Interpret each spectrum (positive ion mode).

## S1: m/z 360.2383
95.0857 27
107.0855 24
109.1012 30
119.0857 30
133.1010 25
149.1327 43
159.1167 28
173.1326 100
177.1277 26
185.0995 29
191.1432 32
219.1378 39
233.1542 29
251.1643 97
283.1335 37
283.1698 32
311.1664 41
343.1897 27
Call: Likely formula C18H30O6 ([M+NH4]+, ion C18H34NO6+). (p = 0.94). Elutes at 10.1 min.
Annotated peaks: m/z 251.1643 C15H23O3+; m/z 233.1542 C15H21O2+; m/z 191.1432 C13H19O+; m/z 177.1277 C12H17O+; m/z 173.1326 C13H17+; m/z 159.1167 C12H15+; m/z 149.1327 C11H17+; m/z 133.1010 C10H13+; m/z 119.0857 C9H11+; m/z 109.1012 C8H13+; m/z 107.0855 C8H11+; m/z 95.0857 C7H11+

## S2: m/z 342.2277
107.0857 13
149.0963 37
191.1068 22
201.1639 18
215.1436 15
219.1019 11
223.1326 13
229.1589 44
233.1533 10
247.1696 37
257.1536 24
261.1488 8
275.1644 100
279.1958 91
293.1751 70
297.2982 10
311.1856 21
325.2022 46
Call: Likely formula C18H28O5 ([M+NH4]+, ion C18H32NO5+). (p = 0.99). Elutes at 9.9 min.
Annotated peaks: m/z 325.2022 C18H29O5+ (loss of NH3); m/z 311.1856 C17H27O5+ (loss of CH5N); m/z 293.1751 C17H25O4+ (loss of CH7NO); m/z 279.1958 C17H27O3+ (loss of CH5NO2); m/z 275.1644 C17H23O3+ (loss of CH9NO2); m/z 261.1488 C16H21O3+ (loss of C2H11NO2); m/z 257.1536 C17H21O2+ (loss of CH11NO3); m/z 247.1696 C16H23O2+ (loss of C2H9NO3); m/z 233.1533 C15H21O2+; m/z 229.1589 C16H21O+; m/z 223.1326 C13H19O3+; m/z 215.1436 C15H19O+; m/z 201.1639 C15H21+; m/z 149.0963 C10H13O+; m/z 107.0857 C8H11+

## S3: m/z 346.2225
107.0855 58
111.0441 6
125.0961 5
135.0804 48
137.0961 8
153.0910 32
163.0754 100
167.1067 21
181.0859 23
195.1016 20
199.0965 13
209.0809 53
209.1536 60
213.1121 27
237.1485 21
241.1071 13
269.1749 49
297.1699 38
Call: Likely formula C17H28O6 ([M+NH4]+, ion C17H32NO6+). (p = 0.99). Elutes at 10.1 min.
Annotated peaks: m/z 297.1699 C16H25O5+ (loss of CH7NO); m/z 269.1749 C15H25O4+ (loss of C2H7NO2); m/z 237.1485 C14H21O3+; m/z 213.1121 C11H17O4+; m/z 209.1536 C13H21O2+; m/z 199.0965 C10H15O4+; m/z 181.0859 C10H13O3+; m/z 167.1067 C10H15O2+; m/z 163.0754 C10H11O2+; m/z 153.0910 C9H13O2+; m/z 137.0961 C9H13O+; m/z 135.0804 C9H11O+; m/z 125.0961 C8H13O+; m/z 111.0441 C6H7O2+; m/z 107.0855 C8H11+

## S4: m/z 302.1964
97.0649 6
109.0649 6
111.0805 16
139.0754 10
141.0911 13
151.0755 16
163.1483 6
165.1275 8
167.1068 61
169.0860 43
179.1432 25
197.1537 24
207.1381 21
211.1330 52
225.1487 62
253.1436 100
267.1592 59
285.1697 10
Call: Composition C15H28NO5+; not identified further. (p = 1.00). Elutes at 9.9 min.
Annotated peaks: m/z 285.1697 C15H25O5+ (loss of NH3); m/z 267.1592 C15H23O4+ (loss of H2O + NH3); m/z 253.1436 C14H21O4+ (loss of CH7NO); m/z 225.1487 C13H21O3+ (loss of C2H7NO2); m/z 211.1330 C12H19O3+ (loss of C3H9NO2); m/z 207.1381 C13H19O2+ (loss of C2H9NO3); m/z 197.1537 C12H21O2+; m/z 179.1432 C12H19O+; m/z 169.0860 C9H13O3+; m/z 167.1068 C10H15O2+; m/z 165.1275 C11H17O+; m/z 163.1483 C12H19+; m/z 151.0755 C9H11O2+; m/z 141.0911 C8H13O2+; m/z 139.0754 C8H11O2+; m/z 111.0805 C7H11O+; m/z 109.0649 C7H9O+; m/z 97.0649 C6H9O+

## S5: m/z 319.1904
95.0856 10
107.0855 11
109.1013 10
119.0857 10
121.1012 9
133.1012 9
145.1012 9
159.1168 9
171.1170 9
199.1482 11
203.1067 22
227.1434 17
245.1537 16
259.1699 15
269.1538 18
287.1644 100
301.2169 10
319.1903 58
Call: Composition C19H27O4+; not identified further. (p = 1.00). Elutes at 10.2 min.
Annotated peaks: m/z 319.1903 precursor; m/z 287.1644 C18H23O3+ (loss of CH4O); m/z 269.1538 C18H21O2+ (loss of CH6O2); m/z 259.1699 C17H23O2+ (loss of C2H4O2); m/z 245.1537 C16H21O2+ (loss of C3H6O2); m/z 227.1434 C16H19O+ (loss of C3H8O3); m/z 203.1067 C13H15O2+; m/z 199.1482 C15H19+; m/z 171.1170 C13H15+; m/z 159.1168 C12H15+; m/z 145.1012 C11H13+; m/z 133.1012 C10H13+; m/z 121.1012 C9H13+; m/z 119.0857 C9H11+; m/z 109.1013 C8H13+; m/z 107.0855 C8H11+; m/z 95.0856 C7H11+

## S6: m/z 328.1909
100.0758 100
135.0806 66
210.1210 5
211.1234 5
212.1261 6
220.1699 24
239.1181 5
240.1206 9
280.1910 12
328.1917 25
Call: Composition C20H26NO3+; not identified further. (p = 0.91). Elutes at 10.0 min.
Annotated peaks: m/z 328.1917 precursor; m/z 220.1699 C14H22NO+; m/z 135.0806 C9H11O+; m/z 100.0758 C5H10NO+

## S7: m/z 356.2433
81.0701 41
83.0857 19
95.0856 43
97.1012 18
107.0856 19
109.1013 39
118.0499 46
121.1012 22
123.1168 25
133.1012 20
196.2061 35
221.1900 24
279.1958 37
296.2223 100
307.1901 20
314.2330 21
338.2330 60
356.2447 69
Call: Composition C19H34NO5+; not identified further. (p = 1.00). Elutes at 10.1 min.
Annotated peaks: m/z 356.2447 precursor; m/z 338.2330 C19H32NO4+ (loss of H2O); m/z 314.2330 C17H32NO4+ (loss of C2H2O); m/z 307.1901 C18H27O4+ (loss of CH7NO); m/z 296.2223 C17H30NO3+ (loss of C2H4O2); m/z 279.1958 C17H27O3+ (loss of C2H7NO2); m/z 221.1900 C15H25O+; m/z 196.2061 C13H26N+; m/z 133.1012 C10H13+; m/z 123.1168 C9H15+; m/z 121.1012 C9H13+; m/z 118.0499 C4H8NO3+; m/z 109.1013 C8H13+; m/z 107.0856 C8H11+; m/z 97.1012 C7H13+; m/z 95.0856 C7H11+; m/z 83.0857 C6H11+; m/z 81.0701 C6H9+

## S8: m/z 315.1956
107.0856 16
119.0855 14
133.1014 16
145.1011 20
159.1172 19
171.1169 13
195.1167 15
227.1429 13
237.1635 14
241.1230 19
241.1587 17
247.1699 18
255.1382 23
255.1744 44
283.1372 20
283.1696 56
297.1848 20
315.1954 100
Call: Composition C20H27O3+; not identified further. (p = 0.99). Elutes at 10.2 min.
Annotated peaks: m/z 315.1954 precursor; m/z 297.1848 C20H25O2+ (loss of H2O); m/z 283.1696 C19H23O2+ (loss of CH4O); m/z 255.1744 C18H23O+ (loss of C2H4O2); m/z 255.1382 C17H19O2+ (loss of C3H8O); m/z 247.1699 C16H23O2+ (loss of C4H4O); m/z 241.1587 C17H21O+ (loss of C3H6O2); m/z 241.1230 C16H17O2+ (loss of C4H10O); m/z 237.1635 C18H21+ (loss of C2H6O3); m/z 227.1429 C16H19O+ (loss of C4H8O2); m/z 195.1167 C15H15+; m/z 171.1169 C13H15+; m/z 159.1172 C12H15+; m/z 145.1011 C11H13+; m/z 133.1014 C10H13+; m/z 119.0855 C9H11+; m/z 107.0856 C8H11+

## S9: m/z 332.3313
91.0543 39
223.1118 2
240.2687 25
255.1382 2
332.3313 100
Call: [M]+ of C23H42N: Benzyl-dimethyl-tetradecylammonium, CCCCCCCCCCCCCC[N+](C)(C)Cc1ccccc1, or an isomer much like it. (p = 0.97). Elutes at 10.1 min.
Annotated peaks: m/z 332.3313 precursor; m/z 240.2687 C16H34N+ (loss of C7H8); m/z 91.0543 C7H7+
Ranked candidates for C23H42N [M]+: Benzyl-dimethyl-tetradecylammonium, CCCCCCCCCCCCCC[N+](C)(C)Cc1ccccc1: 0.97; other: 0.03

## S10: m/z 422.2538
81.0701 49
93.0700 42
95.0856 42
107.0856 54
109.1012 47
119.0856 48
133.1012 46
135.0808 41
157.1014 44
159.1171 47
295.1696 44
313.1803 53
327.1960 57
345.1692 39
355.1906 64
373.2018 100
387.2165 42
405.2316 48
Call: Likely formula C23H32O6 ([M+NH4]+, ion C23H36NO6+). (p = 0.99). Elutes at 9.9 min.
Annotated peaks: m/z 387.2165 C23H31O5+ (loss of H2O + NH3); m/z 373.2018 C22H29O5+ (loss of CH7NO); m/z 355.1906 C22H27O4+ (loss of CH9NO2); m/z 345.1692 C20H25O5+ (loss of C3H11NO); m/z 327.1960 C21H27O3+ (loss of C2H9NO3); m/z 313.1803 C20H25O3+; m/z 295.1696 C20H23O2+; m/z 159.1171 C12H15+; m/z 157.1014 C12H13+; m/z 135.0808 C9H11O+; m/z 133.1012 C10H13+; m/z 119.0856 C9H11+; m/z 109.1012 C8H13+; m/z 107.0856 C8H11+; m/z 95.0856 C7H11+; m/z 93.0700 C7H9+; m/z 81.0701 C6H9+

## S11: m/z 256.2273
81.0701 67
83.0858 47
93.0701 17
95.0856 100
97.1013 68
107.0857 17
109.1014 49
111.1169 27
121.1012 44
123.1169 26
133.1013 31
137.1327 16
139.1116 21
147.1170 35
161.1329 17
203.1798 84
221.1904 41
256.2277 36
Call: Composition C15H30NO2+; not identified further. (p = 0.99). Elutes at 10.0 min.
Annotated peaks: m/z 256.2277 precursor; m/z 221.1904 C15H25O+ (loss of H2O + NH3); m/z 203.1798 C15H23+ (loss of 2 H2O + NH3); m/z 161.1329 C12H17+ (loss of C3H13NO2); m/z 139.1116 C9H15O+; m/z 137.1327 C10H17+; m/z 133.1013 C10H13+; m/z 123.1169 C9H15+; m/z 121.1012 C9H13+; m/z 111.1169 C8H15+; m/z 109.1014 C8H13+; m/z 107.0857 C8H11+; m/z 97.1013 C7H13+; m/z 95.0856 C7H11+; m/z 93.0701 C7H9+; m/z 83.0858 C6H11+; m/z 81.0701 C6H9+

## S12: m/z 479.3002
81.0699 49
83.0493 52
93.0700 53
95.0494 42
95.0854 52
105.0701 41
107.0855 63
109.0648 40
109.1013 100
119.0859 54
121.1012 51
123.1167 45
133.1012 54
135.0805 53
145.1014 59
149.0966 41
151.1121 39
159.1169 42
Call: Composition C27H43O7+; not identified further. (p = 1.00). Elutes at 10.2 min.
Annotated peaks: m/z 159.1169 C12H15+; m/z 151.1121 C10H15O+; m/z 149.0966 C10H13O+; m/z 145.1014 C11H13+; m/z 135.0805 C9H11O+; m/z 133.1012 C10H13+; m/z 123.1167 C9H15+; m/z 121.1012 C9H13+; m/z 119.0859 C9H11+; m/z 109.1013 C8H13+; m/z 109.0648 C7H9O+; m/z 107.0855 C8H11+; m/z 105.0701 C8H9+; m/z 95.0854 C7H11+; m/z 95.0494 C6H7O+; m/z 93.0700 C7H9+; m/z 83.0493 C5H7O+; m/z 81.0699 C6H9+

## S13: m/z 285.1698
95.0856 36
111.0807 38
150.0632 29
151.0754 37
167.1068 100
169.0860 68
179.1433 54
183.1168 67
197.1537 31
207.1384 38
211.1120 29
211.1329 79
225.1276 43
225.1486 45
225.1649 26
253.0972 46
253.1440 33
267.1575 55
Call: Composition C15H25O5+; not identified further. (p = 0.99). Elutes at 9.9 min.
Annotated peaks: m/z 253.1440 C14H21O4+ (loss of CH4O); m/z 225.1486 C13H21O3+ (loss of C2H4O2); m/z 211.1329 C12H19O3+ (loss of C3H6O2); m/z 207.1384 C13H19O2+ (loss of C2H6O3); m/z 197.1537 C12H21O2+ (loss of C3H4O3); m/z 183.1168 C14H15+; m/z 179.1433 C12H19O+; m/z 169.0860 C9H13O3+; m/z 167.1068 C10H15O2+; m/z 151.0754 C9H11O2+; m/z 111.0807 C7H11O+; m/z 95.0856 C7H11+

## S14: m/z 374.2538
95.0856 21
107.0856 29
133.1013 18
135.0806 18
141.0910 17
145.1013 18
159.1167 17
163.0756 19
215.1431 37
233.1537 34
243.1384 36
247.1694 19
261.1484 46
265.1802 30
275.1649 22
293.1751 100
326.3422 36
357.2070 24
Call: Likely formula C19H32O6 ([M+NH4]+, ion C19H36NO6+). (p = 0.94). Elutes at 10.1 min.
Annotated peaks: m/z 293.1751 C17H25O4+ (loss of C2H11NO2); m/z 275.1649 C17H23O3+ (loss of C2H13NO3); m/z 265.1802 C16H25O3+; m/z 261.1484 C16H21O3+; m/z 247.1694 C16H23O2+; m/z 243.1384 C16H19O2+; m/z 163.0756 C10H11O2+; m/z 159.1167 C12H15+; m/z 145.1013 C11H13+; m/z 141.0910 C8H13O2+; m/z 135.0806 C9H11O+; m/z 133.1013 C10H13+; m/z 107.0856 C8H11+; m/z 95.0856 C7H11+

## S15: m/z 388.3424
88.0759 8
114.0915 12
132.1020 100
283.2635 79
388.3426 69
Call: Composition C22H46NO4+; not identified further. (p = 1.00). Elutes at 9.9 min.
Annotated peaks: m/z 388.3426 precursor; m/z 283.2635 C18H35O2+; m/z 132.1020 C6H14NO2+; m/z 114.0915 C6H12NO+; m/z 88.0759 C4H10NO+

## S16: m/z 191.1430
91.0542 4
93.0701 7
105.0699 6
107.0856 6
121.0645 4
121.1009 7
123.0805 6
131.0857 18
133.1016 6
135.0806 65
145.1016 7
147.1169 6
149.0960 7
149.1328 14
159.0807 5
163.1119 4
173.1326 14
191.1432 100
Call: Composition C13H19O+; not identified further. (p = 1.00). Elutes at 9.9 min.
Annotated peaks: m/z 191.1432 precursor; m/z 173.1326 C13H17+ (loss of H2O); m/z 163.1119 C11H15O+ (loss of C2H4); m/z 149.1328 C11H17+ (loss of C2H2O); m/z 149.0960 C10H13O+ (loss of C3H6); m/z 147.1169 C11H15+ (loss of C2H4O); m/z 145.1016 C11H13+ (loss of C2H6O); m/z 135.0806 C9H11O+ (loss of C4H8); m/z 133.1016 C10H13+ (loss of C3H6O); m/z 131.0857 C10H11+ (loss of C3H8O); m/z 123.0805 C8H11O+ (loss of C5H8); m/z 121.1009 C9H13+ (loss of C4H6O); m/z 121.0645 C8H9O+ (loss of C5H10); m/z 107.0856 C8H11+ (loss of C5H8O); m/z 105.0699 C8H9+ (loss of C5H10O); m/z 93.0701 C7H9+ (loss of C6H10O); m/z 91.0542 C7H7+

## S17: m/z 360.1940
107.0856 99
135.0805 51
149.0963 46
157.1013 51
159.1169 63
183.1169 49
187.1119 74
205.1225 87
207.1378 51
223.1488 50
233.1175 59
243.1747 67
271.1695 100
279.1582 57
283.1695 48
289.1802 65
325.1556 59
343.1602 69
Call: Composition C18H31ClNO4+; not identified further. (p = 0.91). Elutes at 10.0 min.
Annotated peaks: m/z 325.1556 C18H26ClO3+ (loss of H2O + NH3); m/z 283.1695 C16H26ClNO+•; m/z 243.1747 C17H23O+; m/z 223.1488 C17H19+; m/z 207.1378 C13H19O2+; m/z 187.1119 C13H15O+; m/z 183.1169 C14H15+; m/z 159.1169 C12H15+; m/z 157.1013 C12H13+; m/z 149.0963 C10H13O+; m/z 135.0805 C9H11O+; m/z 107.0856 C8H11+

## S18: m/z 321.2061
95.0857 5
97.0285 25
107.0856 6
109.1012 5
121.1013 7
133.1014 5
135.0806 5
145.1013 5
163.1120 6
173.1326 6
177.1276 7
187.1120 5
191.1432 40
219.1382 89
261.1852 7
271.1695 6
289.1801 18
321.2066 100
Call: Composition C19H29O4+; not identified further. (p = 1.00). Elutes at 10.0 min.
Annotated peaks: m/z 321.2066 precursor; m/z 289.1801 C18H25O3+ (loss of CH4O); m/z 271.1695 C18H23O2+ (loss of CH6O2); m/z 261.1852 C17H25O2+ (loss of C2H4O2); m/z 219.1382 C14H19O2+; m/z 191.1432 C13H19O+; m/z 187.1120 C13H15O+; m/z 177.1276 C12H17O+; m/z 173.1326 C13H17+; m/z 163.1120 C11H15O+; m/z 145.1013 C11H13+; m/z 135.0806 C9H11O+; m/z 133.1014 C10H13+; m/z 121.1013 C9H13+; m/z 109.1012 C8H13+; m/z 107.0856 C8H11+; m/z 97.0285 C5H5O2+; m/z 95.0857 C7H11+

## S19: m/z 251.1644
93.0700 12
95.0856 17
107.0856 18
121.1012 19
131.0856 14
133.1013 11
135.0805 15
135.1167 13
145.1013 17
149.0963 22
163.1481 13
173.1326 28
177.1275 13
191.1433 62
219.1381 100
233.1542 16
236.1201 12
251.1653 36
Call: Likely formula C15H22O3 ([M+H]+, ion C15H23O3+). (p = 0.96). Elutes at 9.9 min.
Annotated peaks: m/z 251.1653 precursor; m/z 233.1542 C15H21O2+ (loss of H2O); m/z 219.1381 C14H19O2+ (loss of CH4O); m/z 191.1433 C13H19O+ (loss of C2H4O2); m/z 177.1275 C12H17O+ (loss of C3H6O2); m/z 173.1326 C13H17+ (loss of C2H6O3); m/z 163.1481 C12H19+ (loss of C3H4O3); m/z 149.0963 C10H13O+; m/z 145.1013 C11H13+; m/z 135.1167 C10H15+; m/z 135.0805 C9H11O+; m/z 133.1013 C10H13+; m/z 131.0856 C10H11+; m/z 121.1012 C9H13+; m/z 107.0856 C8H11+; m/z 95.0856 C7H11+; m/z 93.0700 C7H9+

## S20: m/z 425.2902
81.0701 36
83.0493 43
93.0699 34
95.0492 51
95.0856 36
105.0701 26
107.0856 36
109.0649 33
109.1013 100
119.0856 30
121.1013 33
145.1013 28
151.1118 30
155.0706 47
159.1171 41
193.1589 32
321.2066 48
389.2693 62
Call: Composition C24H41O6+; not identified further. (p = 1.00). Elutes at 10.1 min.
Annotated peaks: m/z 389.2693 C24H37O4+ (loss of 2 H2O); m/z 321.2066 C19H29O4+; m/z 193.1589 C13H21O+; m/z 159.1171 C12H15+; m/z 155.0706 C8H11O3+; m/z 151.1118 C10H15O+; m/z 145.1013 C11H13+; m/z 121.1013 C9H13+; m/z 119.0856 C9H11+; m/z 109.1013 C8H13+; m/z 109.0649 C7H9O+; m/z 107.0856 C8H11+; m/z 105.0701 C8H9+; m/z 95.0856 C7H11+; m/z 95.0492 C6H7O+; m/z 93.0699 C7H9+; m/z 83.0493 C5H7O+; m/z 81.0701 C6H9+

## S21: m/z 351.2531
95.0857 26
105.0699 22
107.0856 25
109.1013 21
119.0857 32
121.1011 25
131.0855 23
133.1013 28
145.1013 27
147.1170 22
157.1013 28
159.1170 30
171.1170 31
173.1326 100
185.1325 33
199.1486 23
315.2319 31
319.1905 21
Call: Composition C21H35O4+; not identified further. (p = 1.00). Elutes at 10.0 min.
Annotated peaks: m/z 315.2319 C21H31O2+ (loss of 2 H2O); m/z 185.1325 C14H17+; m/z 173.1326 C13H17+; m/z 171.1170 C13H15+; m/z 159.1170 C12H15+; m/z 157.1013 C12H13+; m/z 147.1170 C11H15+; m/z 145.1013 C11H13+; m/z 133.1013 C10H13+; m/z 131.0855 C10H11+; m/z 121.1011 C9H13+; m/z 119.0857 C9H11+; m/z 109.1013 C8H13+; m/z 107.0856 C8H11+; m/z 105.0699 C8H9+; m/z 95.0857 C7H11+

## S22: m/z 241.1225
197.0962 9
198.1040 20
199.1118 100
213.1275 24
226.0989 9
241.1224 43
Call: Composition C16H17O2+; not identified further. (p = 1.00). Elutes at 9.9 min.
Annotated peaks: m/z 241.1224 precursor; m/z 213.1275 C15H17O+ (loss of CO); m/z 199.1118 C14H15O+ (loss of C2H2O); m/z 198.1040 C14H14O+•; m/z 197.0962 C14H13O+ (loss of C2H4O)

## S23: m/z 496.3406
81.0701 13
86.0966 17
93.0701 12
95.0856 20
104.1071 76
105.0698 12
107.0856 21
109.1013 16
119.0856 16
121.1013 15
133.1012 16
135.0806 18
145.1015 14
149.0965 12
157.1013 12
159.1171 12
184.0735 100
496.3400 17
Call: lysophosphatidylcholine; LPC 16:0; C24H50NO7P; [M+H]+. Elutes at 10.1 min.
Annotated peaks: m/z 496.3400 precursor; m/z 184.0735 C5H15NO4P+; m/z 159.1171 C12H15+; m/z 157.1013 C12H13+; m/z 149.0965 C10H13O+; m/z 145.1015 C11H13+; m/z 135.0806 C9H11O+; m/z 133.1012 C10H13+; m/z 121.1013 C9H13+; m/z 119.0856 C9H11+; m/z 109.1013 C8H13+; m/z 107.0856 C8H11+; m/z 105.0698 C8H9+; m/z 104.1071 C5H14NO+; m/z 95.0856 C7H11+; m/z 93.0701 C7H9+; m/z 86.0966 C5H12N+; m/z 81.0701 C6H9+

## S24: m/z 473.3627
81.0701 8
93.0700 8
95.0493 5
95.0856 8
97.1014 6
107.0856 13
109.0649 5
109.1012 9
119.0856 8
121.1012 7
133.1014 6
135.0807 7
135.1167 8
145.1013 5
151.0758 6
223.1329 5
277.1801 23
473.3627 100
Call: Composition C30H49O4+; not identified further. (p = 1.00). Elutes at 10.1 min.
Annotated peaks: m/z 473.3627 precursor; m/z 277.1801 C17H25O3+; m/z 223.1329 C13H19O3+; m/z 151.0758 C9H11O2+; m/z 145.1013 C11H13+; m/z 135.1167 C10H15+; m/z 135.0807 C9H11O+; m/z 133.1014 C10H13+; m/z 121.1012 C9H13+; m/z 119.0856 C9H11+; m/z 109.1012 C8H13+; m/z 109.0649 C7H9O+; m/z 107.0856 C8H11+; m/z 97.1014 C7H13+; m/z 95.0856 C7H11+; m/z 95.0493 C6H7O+; m/z 93.0700 C7H9+; m/z 81.0701 C6H9+

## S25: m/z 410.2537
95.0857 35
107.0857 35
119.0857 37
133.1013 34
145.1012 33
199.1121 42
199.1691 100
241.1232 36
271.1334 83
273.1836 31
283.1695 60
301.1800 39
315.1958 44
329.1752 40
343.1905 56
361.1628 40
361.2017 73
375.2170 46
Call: Likely formula C22H32O6 ([M+NH4]+, ion C22H36NO6+). (p = 0.98). Elutes at 9.9 min.
Annotated peaks: m/z 375.2170 C22H31O5+ (loss of H2O + NH3); m/z 361.2017 C21H29O5+ (loss of CH7NO); m/z 343.1905 C21H27O4+ (loss of CH9NO2); m/z 329.1752 C20H25O4+ (loss of C2H11NO2); m/z 315.1958 C20H27O3+ (loss of C2H9NO3); m/z 301.1800 C19H25O3+; m/z 283.1695 C19H23O2+; m/z 199.1691 C12H23O2+; m/z 199.1121 C14H15O+; m/z 145.1012 C11H13+; m/z 133.1013 C10H13+; m/z 119.0857 C9H11+; m/z 107.0857 C8H11+; m/z 95.0857 C7H11+

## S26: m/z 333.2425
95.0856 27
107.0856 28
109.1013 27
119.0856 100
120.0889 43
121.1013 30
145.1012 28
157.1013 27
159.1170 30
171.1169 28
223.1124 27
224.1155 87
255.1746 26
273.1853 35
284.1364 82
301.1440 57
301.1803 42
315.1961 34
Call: Composition C21H33O3+; not identified further. (p = 0.98). Elutes at 10.0 min.
Annotated peaks: m/z 273.1853 C18H25O2+ (loss of C3H8O); m/z 255.1746 C18H23O+ (loss of C3H10O2); m/z 171.1169 C13H15+; m/z 159.1170 C12H15+; m/z 157.1013 C12H13+; m/z 145.1012 C11H13+; m/z 121.1013 C9H13+; m/z 119.0856 C9H11+; m/z 109.1013 C8H13+; m/z 107.0856 C8H11+; m/z 95.0856 C7H11+
Ranked candidates for C21H32O3 [M+H]+: 21-Hydroxypregnenolone, CC12CCC(O)CC1=CCC1C2CCC2(C)C(C(=O)CO)CCC12: 0.18; 5beta-dihydrodeoxycorticosterone, CC12CCC(=O)CC1CCC1C2CCC2(C)C(C(=O)CO)CCC12: 0.11; COC(=O)C1(C)CCCC2(C)C1CCC13C2CC1C1(C(C)C)OC31: 0.06; CC12CCC(O)CC1=CCC1C2CCC2(C)C1CCC21OCCO1: 0.06; 16alpha-hydroxypregnenolone, CC(=O)C1C(O)CC2C3CC=C4CC(O)CCC4(C)C3CCC21C: 0.04; other: 0.55

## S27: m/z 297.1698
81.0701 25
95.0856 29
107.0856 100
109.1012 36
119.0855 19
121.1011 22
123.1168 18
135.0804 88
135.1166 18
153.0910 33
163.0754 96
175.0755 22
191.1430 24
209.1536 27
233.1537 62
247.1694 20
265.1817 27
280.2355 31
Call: Composition C16H25O5+; not identified further. (p = 0.99). Elutes at 10.2 min.
Annotated peaks: m/z 233.1537 C15H21O2+ (loss of CH2O2 + H2O); m/z 209.1536 C13H21O2+ (loss of C3H4O3); m/z 191.1430 C13H19O+; m/z 163.0754 C10H11O2+; m/z 153.0910 C9H13O2+; m/z 135.1166 C10H15+; m/z 135.0804 C9H11O+; m/z 123.1168 C9H15+; m/z 121.1011 C9H13+; m/z 119.0855 C9H11+; m/z 109.1012 C8H13+; m/z 107.0856 C8H11+; m/z 95.0856 C7H11+; m/z 81.0701 C6H9+

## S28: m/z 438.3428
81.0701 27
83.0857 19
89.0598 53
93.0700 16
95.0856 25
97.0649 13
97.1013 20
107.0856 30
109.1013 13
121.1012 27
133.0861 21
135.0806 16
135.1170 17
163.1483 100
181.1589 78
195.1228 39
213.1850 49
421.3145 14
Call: Likely formula C22H44O7 ([M+NH4]+, ion C22H48NO7+). (p = 0.99). Elutes at 10.0 min.
Annotated peaks: m/z 213.1850 C13H25O2+; m/z 195.1228 C8H19O5+; m/z 181.1589 C12H21O+; m/z 163.1483 C12H19+; m/z 135.1170 C10H15+; m/z 135.0806 C9H11O+; m/z 133.0861 C6H13O3+; m/z 121.1012 C9H13+; m/z 109.1013 C8H13+; m/z 107.0856 C8H11+; m/z 97.1013 C7H13+; m/z 97.0649 C6H9O+; m/z 95.0856 C7H11+; m/z 93.0700 C7H9+; m/z 89.0598 C4H9O2+; m/z 83.0857 C6H11+; m/z 81.0701 C6H9+

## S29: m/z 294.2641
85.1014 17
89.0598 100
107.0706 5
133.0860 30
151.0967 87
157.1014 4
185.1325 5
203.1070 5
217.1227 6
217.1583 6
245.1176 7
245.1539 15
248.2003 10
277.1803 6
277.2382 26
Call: Likely formula C15H32O4 ([M+NH4]+, ion C15H36NO4+). (p = 0.95). Elutes at 9.9 min.
Annotated peaks: m/z 277.2382 C15H33O4+ (loss of NH3); m/z 151.0967 C6H15O4+; m/z 107.0706 C4H11O3+; m/z 85.1014 C6H13+
Ranked candidates for C15H32O4 [M+NH4]+: 2-[2-(2-nonoxyethoxy)ethoxy]ethanol, CCCCCCCCCOCCOCCOCCO: 0.45; 2-[2-[2-(7-methyloctoxy)ethoxy]ethoxy]ethanol, CC(C)CCCCCCOCCOCCOCCO: 0.04; other: 0.51

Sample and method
Source given for the study: Ocean Environmental Samples
MS platform: Q Exactive
Study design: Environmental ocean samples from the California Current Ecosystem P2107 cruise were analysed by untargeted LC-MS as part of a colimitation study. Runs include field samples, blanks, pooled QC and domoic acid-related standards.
Sample metadata: method: Q Exactive
Dataset: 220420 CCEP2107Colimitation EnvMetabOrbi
Keywords: Ocean
Accession: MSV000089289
